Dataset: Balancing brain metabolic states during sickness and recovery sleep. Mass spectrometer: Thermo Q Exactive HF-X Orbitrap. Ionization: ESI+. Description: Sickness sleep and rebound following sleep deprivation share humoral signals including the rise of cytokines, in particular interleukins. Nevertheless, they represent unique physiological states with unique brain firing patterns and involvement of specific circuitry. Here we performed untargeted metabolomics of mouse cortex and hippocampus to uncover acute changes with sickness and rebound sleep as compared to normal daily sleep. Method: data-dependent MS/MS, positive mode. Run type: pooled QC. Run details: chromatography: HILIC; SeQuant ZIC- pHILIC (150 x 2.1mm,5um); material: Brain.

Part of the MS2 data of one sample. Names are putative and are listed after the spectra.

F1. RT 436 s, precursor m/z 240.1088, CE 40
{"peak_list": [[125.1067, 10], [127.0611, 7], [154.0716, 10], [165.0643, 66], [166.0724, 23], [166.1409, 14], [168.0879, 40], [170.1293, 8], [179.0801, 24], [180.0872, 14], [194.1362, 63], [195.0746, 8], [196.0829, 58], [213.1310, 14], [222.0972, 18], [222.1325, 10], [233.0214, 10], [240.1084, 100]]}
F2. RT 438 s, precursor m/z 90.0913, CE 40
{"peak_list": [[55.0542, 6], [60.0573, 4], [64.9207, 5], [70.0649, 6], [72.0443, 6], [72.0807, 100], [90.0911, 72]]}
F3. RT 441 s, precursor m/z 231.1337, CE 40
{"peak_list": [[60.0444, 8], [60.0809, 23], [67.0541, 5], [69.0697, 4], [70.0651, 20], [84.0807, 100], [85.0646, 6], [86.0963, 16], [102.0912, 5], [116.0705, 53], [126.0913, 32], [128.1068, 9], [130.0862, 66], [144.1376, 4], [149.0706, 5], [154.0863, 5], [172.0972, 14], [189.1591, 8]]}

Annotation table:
F1 (240.1088): Main product ions: 196.0829 C7H10N5O2+, 180.0872 C7H10N5O+, 168.0879 C6H10N5O+, 166.0724 C6H8N5O+, 154.0716 C5H8N5O+, 125.1067 C7H13N2+. Likely formula C9H13N5O3 ([M+H]+, ion C9H14N5O3+). Confidence 0.97.
Possible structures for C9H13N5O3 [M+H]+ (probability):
- Dihydrobiopterin, CC(O)C(O)C1=Nc2c([nH]c(N)nc2=O)NC1 0.22
- other 0.78
F2 (90.0913): Fragment formulas: 72.0807 C4H10N+, 55.0542 C4H7+. Composition C4H12NO+; not identified further. Likely class: Organonitrogen compounds. May be an in-source fragment. Confidence 1.00.
F3 (231.1337): Composition C10H19N2O4+; not identified further.
